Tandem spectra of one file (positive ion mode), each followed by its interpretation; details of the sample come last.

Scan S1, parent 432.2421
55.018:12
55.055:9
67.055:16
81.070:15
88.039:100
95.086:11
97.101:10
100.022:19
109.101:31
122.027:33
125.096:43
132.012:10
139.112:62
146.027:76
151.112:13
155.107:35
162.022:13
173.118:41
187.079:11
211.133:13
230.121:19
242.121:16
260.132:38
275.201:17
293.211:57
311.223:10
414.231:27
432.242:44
Ion formula probably C21H38NO6S+. This ion alone may not settle the call. Confidence 0.81. Eluted at 8.9 min.
Peak assignments: 432.242: precursor; 414.231: C21H36NO5S+ loss of H2O; 311.223: C18H31O4+; 293.211: C18H29O3+; 275.201: C18H27O2+; 260.132: C12H22NO3S+; 242.121: C12H20NO2S+; 230.121: C11H20NO2S+; 211.133: C12H19O3+; 187.079: C9H15O2S+; 173.118: C9H17O3+; 162.022: C5H8NO3S+; 155.107: C9H15O2+; 151.112: C10H15O+; 146.027: C5H8NO2S+; 139.112: C9H15O+; 132.012: C4H6NO2S+; 125.096: C8H13O+; 122.027: C3H8NO2S+; 109.101: C8H13+; 100.022: C4H6NS+; 97.101: C7H13+; 95.086: C7H11+; 88.039: C3H6NO2+; 81.070: C6H9+; 67.055: C5H7+; 55.055: C4H7+; 55.018: C3H3O+

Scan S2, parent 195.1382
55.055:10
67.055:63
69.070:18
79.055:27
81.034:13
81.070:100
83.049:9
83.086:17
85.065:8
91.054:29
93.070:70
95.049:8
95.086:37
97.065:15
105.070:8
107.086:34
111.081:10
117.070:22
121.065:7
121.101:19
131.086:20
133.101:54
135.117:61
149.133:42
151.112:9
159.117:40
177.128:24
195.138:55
Composition C12H19O2+; not identified further. Confidence 1.00. Eluted at 8.9 min.
Peak assignments: 195.138: precursor; 177.128: C12H17O+ loss of H2O; 159.117: C12H15+ loss of 2 H2O; 151.112: C10H15O+ loss of C2H4O; 149.133: C11H17+ loss of CH2O2; 135.117: C10H15+ loss of C2H4O2; 133.101: C10H13+ loss of C2H6O2; 131.086: C10H11+ loss of C2H8O2; 121.101: C9H13+ loss of C3H6O2; 121.065: C8H9O+ loss of C4H10O; 117.070: C9H9+ loss of C3H10O2; 111.081: C7H11O+ loss of C5H8O; 107.086: C8H11+ loss of C4H8O2; 105.070: C8H9+ loss of C4H10O2; 97.065: C6H9O+ loss of C6H10O; 95.086: C7H11+; 95.049: C6H7O+; 93.070: C7H9+; 91.054: C7H7+; 85.065: C5H9O+; 83.086: C6H11+; 83.049: C5H7O+; 81.070: C6H9+; 81.034: C5H5O+; 79.055: C6H7+; 69.070: C5H9+; 67.055: C5H7+; 55.055: C4H7+

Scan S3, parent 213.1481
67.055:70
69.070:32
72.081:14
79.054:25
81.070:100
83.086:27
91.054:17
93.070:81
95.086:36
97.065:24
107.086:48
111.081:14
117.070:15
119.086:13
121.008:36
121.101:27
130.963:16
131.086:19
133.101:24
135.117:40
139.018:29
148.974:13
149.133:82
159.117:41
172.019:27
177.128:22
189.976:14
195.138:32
Level 4: C12H21O3+. Eluted at 8.9 min.
Peak assignments: 195.138: C12H19O2+ loss of H2O; 177.128: C12H17O+ loss of 2 H2O; 159.117: C12H15+ loss of 3 H2O; 149.133: C11H17+ loss of CH2O2 + H2O; 135.117: C10H15+ loss of C2H6O3; 133.101: C10H13+ loss of C2H8O3; 131.086: C10H11+ loss of C2H10O3; 121.101: C9H13+ loss of C3H8O3; 119.086: C9H11+ loss of C3H10O3; 117.070: C9H9+ loss of C3H12O3; 111.081: C7H11O+; 107.086: C8H11+; 97.065: C6H9O+; 95.086: C7H11+; 93.070: C7H9+; 91.054: C7H7+; 83.086: C6H11+; 81.070: C6H9+; 79.054: C6H7+; 69.070: C5H9+; 67.055: C5H7+

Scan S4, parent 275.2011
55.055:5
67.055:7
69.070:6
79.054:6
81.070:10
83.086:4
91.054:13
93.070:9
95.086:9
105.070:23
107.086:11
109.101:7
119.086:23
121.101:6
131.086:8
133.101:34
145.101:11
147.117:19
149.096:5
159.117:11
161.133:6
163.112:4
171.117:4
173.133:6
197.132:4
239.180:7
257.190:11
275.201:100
Composition C18H27O2+; not identified further. Confidence 1.00. Eluted at 8.9 min.
Peak assignments: 275.201: precursor; 257.190: C18H25O+ loss of H2O; 239.180: C18H23+ loss of 2 H2O; 197.132: C15H17+ loss of C3H10O2; 173.133: C13H17+; 171.117: C13H15+; 163.112: C11H15O+; 161.133: C12H17+; 159.117: C12H15+; 149.096: C10H13O+; 147.117: C11H15+; 145.101: C11H13+; 133.101: C10H13+; 131.086: C10H11+; 121.101: C9H13+; 119.086: C9H11+; 109.101: C8H13+; 107.086: C8H11+; 105.070: C8H9+; 95.086: C7H11+; 93.070: C7H9+; 91.054: C7H7+; 83.086: C6H11+; 81.070: C6H9+; 79.054: C6H7+; 69.070: C5H9+; 67.055: C5H7+; 55.055: C4H7+

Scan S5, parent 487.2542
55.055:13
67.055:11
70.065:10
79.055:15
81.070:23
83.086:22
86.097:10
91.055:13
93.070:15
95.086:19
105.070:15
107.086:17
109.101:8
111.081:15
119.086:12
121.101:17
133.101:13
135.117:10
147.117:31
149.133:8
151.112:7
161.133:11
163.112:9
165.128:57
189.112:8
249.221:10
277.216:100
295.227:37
Composition C24H39O10+; not identified further. Confidence 0.92. Eluted at 8.9 min.
Peak assignments: 295.227: C18H31O3+; 277.216: C18H29O2+; 249.221: C17H29O+; 189.112: C9H17O4+; 165.128: C11H17O+; 163.112: C11H15O+; 161.133: C12H17+; 151.112: C10H15O+; 149.133: C11H17+; 147.117: C11H15+; 135.117: C10H15+; 133.101: C10H13+; 121.101: C9H13+; 119.086: C9H11+; 111.081: C7H11O+; 109.101: C8H13+; 107.086: C8H11+; 105.070: C8H9+; 95.086: C7H11+; 93.070: C7H9+; 91.055: C7H7+; 83.086: C6H11+; 81.070: C6H9+; 79.055: C6H7+; 67.055: C5H7+; 55.055: C4H7+

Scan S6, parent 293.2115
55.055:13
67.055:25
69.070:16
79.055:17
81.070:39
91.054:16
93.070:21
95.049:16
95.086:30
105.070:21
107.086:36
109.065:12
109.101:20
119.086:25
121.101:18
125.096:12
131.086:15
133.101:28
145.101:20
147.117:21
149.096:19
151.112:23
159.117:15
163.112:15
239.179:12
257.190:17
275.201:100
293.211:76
Composition C18H29O3+; not identified further. Class: Fatty Acyls. Confidence 1.00. Eluted at 8.9 min.
Peak assignments: 293.211: precursor; 275.201: C18H27O2+ loss of H2O; 257.190: C18H25O+ loss of 2 H2O; 239.179: C18H23+ loss of 3 H2O; 163.112: C11H15O+; 159.117: C12H15+; 151.112: C10H15O+; 149.096: C10H13O+; 147.117: C11H15+; 145.101: C11H13+; 133.101: C10H13+; 131.086: C10H11+; 125.096: C8H13O+; 121.101: C9H13+; 119.086: C9H11+; 109.101: C8H13+; 109.065: C7H9O+; 107.086: C8H11+; 105.070: C8H9+; 95.086: C7H11+; 95.049: C6H7O+; 93.070: C7H9+; 91.054: C7H7+; 81.070: C6H9+; 79.055: C6H7+; 69.070: C5H9+; 67.055: C5H7+; 55.055: C4H7+

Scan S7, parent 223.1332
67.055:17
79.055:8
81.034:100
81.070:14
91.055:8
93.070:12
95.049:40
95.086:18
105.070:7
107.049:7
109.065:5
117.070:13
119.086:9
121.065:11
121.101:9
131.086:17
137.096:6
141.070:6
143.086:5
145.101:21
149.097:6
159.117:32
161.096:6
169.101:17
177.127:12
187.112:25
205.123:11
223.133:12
Composition C13H19O3+; not identified further. Confidence 1.00. Eluted at 9.0 min.
Peak assignments: 223.133: precursor; 205.123: C13H17O2+ loss of H2O; 187.112: C13H15O+ loss of 2 H2O; 177.127: C12H17O+ loss of CH2O2; 169.101: C13H13+ loss of 3 H2O; 161.096: C11H13O+ loss of C2H6O2; 159.117: C12H15+ loss of CH2O2 + H2O; 149.097: C10H13O+ loss of C3H6O2; 145.101: C11H13+ loss of C2H6O3; 143.086: C11H11+ loss of C2H8O3; 141.070: C11H9+ loss of C2H10O3; 137.096: C9H13O+ loss of C4H6O2; 131.086: C10H11+ loss of C3H8O3; 121.101: C9H13+; 121.065: C8H9O+; 119.086: C9H11+; 117.070: C9H9+; 109.065: C7H9O+; 107.049: C7H7O+; 105.070: C8H9+; 95.086: C7H11+; 95.049: C6H7O+; 93.070: C7H9+; 91.055: C7H7+; 81.070: C6H9+; 81.034: C5H5O+; 79.055: C6H7+; 67.055: C5H7+

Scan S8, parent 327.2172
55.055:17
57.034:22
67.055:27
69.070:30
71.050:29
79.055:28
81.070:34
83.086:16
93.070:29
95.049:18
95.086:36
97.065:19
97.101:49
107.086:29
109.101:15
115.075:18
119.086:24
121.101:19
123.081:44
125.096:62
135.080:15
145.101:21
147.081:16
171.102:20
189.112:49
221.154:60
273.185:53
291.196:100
Composition C18H31O5+; not identified further. Confidence 1.00. Eluted at 9.0 min.
Peak assignments: 291.196: C18H27O3+ loss of 2 H2O; 273.185: C18H25O2+ loss of 3 H2O; 221.154: C14H21O2+; 189.112: C9H17O4+; 171.102: C9H15O3+; 147.081: C10H11O+; 145.101: C11H13+; 135.080: C9H11O+; 125.096: C8H13O+; 123.081: C8H11O+; 121.101: C9H13+; 119.086: C9H11+; 115.075: C6H11O2+; 109.101: C8H13+; 107.086: C8H11+; 97.101: C7H13+; 97.065: C6H9O+; 95.086: C7H11+; 95.049: C6H7O+; 93.070: C7H9+; 83.086: C6H11+; 81.070: C6H9+; 79.055: C6H7+; 71.050: C4H7O+; 69.070: C5H9+; 67.055: C5H7+; 57.034: C3H5O+; 55.055: C4H7+

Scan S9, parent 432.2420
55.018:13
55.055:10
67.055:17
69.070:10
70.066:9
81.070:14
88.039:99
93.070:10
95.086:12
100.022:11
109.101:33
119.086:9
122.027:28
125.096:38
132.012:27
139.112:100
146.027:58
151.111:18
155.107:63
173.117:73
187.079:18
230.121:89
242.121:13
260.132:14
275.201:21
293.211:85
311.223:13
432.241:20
Ion formula probably C21H38NO6S+. This ion alone may not settle the call. Confidence 0.76. Eluted at 9.0 min.
Peak assignments: 432.241: precursor; 311.223: C18H31O4+; 293.211: C18H29O3+; 275.201: C18H27O2+; 260.132: C12H22NO3S+; 242.121: C12H20NO2S+; 230.121: C11H20NO2S+; 187.079: C9H15O2S+; 173.117: C9H17O3+; 155.107: C9H15O2+; 151.111: C10H15O+; 146.027: C5H8NO2S+; 139.112: C9H15O+; 132.012: C4H6NO2S+; 125.096: C8H13O+; 122.027: C3H8NO2S+; 119.086: C9H11+; 109.101: C8H13+; 100.022: C4H6NS+; 95.086: C7H11+; 93.070: C7H9+; 88.039: C3H6NO2+; 81.070: C6H9+; 70.066: C4H8N+; 69.070: C5H9+; 67.055: C5H7+; 55.055: C4H7+; 55.018: C3H3O+

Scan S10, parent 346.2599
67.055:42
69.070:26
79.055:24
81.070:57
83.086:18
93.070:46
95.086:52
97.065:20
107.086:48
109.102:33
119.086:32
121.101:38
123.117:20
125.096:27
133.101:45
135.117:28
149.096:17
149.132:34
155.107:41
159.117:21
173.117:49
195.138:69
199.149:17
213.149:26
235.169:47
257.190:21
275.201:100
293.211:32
Likely formula C18H32O5 ([M+NH4]+, ion C18H36NO5+). Class: Fatty Acyls. Confidence 0.97. Eluted at 9.0 min.
Peak assignments: 293.211: C18H29O3+ loss of 2 H2O + NH3; 275.201: C18H27O2+ loss of H9NO3; 257.190: C18H25O+ loss of H11NO4; 235.169: C15H23O2+; 213.149: C12H21O3+; 199.149: C15H19+; 173.117: C9H17O3+; 159.117: C12H15+; 155.107: C9H15O2+; 149.132: C11H17+; 149.096: C10H13O+; 135.117: C10H15+; 133.101: C10H13+; 125.096: C8H13O+; 123.117: C9H15+; 121.101: C9H13+; 119.086: C9H11+; 109.102: C8H13+; 107.086: C8H11+; 97.065: C6H9O+; 95.086: C7H11+; 93.070: C7H9+; 83.086: C6H11+; 81.070: C6H9+; 79.055: C6H7+; 69.070: C5H9+; 67.055: C5H7+

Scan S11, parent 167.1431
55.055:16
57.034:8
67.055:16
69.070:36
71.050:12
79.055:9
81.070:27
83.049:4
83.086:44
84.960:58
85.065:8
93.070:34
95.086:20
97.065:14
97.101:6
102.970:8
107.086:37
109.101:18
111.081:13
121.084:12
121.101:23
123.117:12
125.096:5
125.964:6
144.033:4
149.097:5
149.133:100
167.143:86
Composition C11H19O+; not identified further. Confidence 1.00. Eluted at 9.0 min.
Peak assignments: 167.143: precursor; 149.133: C11H17+ loss of H2O; 125.096: C8H13O+ loss of C3H6; 123.117: C9H15+ loss of C2H4O; 121.101: C9H13+ loss of C2H6O; 111.081: C7H11O+ loss of C4H8; 109.101: C8H13+ loss of C3H6O; 107.086: C8H11+ loss of C3H8O; 97.101: C7H13+ loss of C4H6O; 97.065: C6H9O+ loss of C5H10; 95.086: C7H11+ loss of C4H8O; 93.070: C7H9+ loss of C4H10O; 85.065: C5H9O+ loss of C6H10; 83.086: C6H11+ loss of C5H8O; 83.049: C5H7O+ loss of C6H12; 81.070: C6H9+ loss of C5H10O; 79.055: C6H7+ loss of C5H12O; 71.050: C4H7O+ loss of C7H12; 69.070: C5H9+ loss of C6H10O; 67.055: C5H7+; 57.034: C3H5O+; 55.055: C4H7+

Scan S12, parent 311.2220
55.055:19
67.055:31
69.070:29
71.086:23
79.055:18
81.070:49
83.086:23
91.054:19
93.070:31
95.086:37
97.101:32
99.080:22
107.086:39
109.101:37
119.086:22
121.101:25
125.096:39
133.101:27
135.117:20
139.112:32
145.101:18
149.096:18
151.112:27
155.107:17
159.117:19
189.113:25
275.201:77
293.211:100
Composition C18H31O4+; not identified further. Confidence 1.00. Eluted at 9.0 min.
Peak assignments: 293.211: C18H29O3+ loss of H2O; 275.201: C18H27O2+ loss of 2 H2O; 189.113: C9H17O4+; 159.117: C12H15+; 155.107: C9H15O2+; 151.112: C10H15O+; 149.096: C10H13O+; 145.101: C11H13+; 139.112: C9H15O+; 135.117: C10H15+; 133.101: C10H13+; 125.096: C8H13O+; 121.101: C9H13+; 119.086: C9H11+; 109.101: C8H13+; 107.086: C8H11+; 99.080: C6H11O+; 97.101: C7H13+; 95.086: C7H11+; 93.070: C7H9+; 91.054: C7H7+; 83.086: C6H11+; 81.070: C6H9+; 79.055: C6H7+; 71.086: C5H11+; 69.070: C5H9+; 67.055: C5H7+; 55.055: C4H7+

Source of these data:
Source given for the study: 818|Bacteroides thetaiotaomicron
Mass spectrometer: Q Exactive
Treatment: Tomato extract
Medium: PSB
Method: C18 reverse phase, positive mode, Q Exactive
Time: 0 h
Extract: C18 SPE, methanol-water (1:1)
Project: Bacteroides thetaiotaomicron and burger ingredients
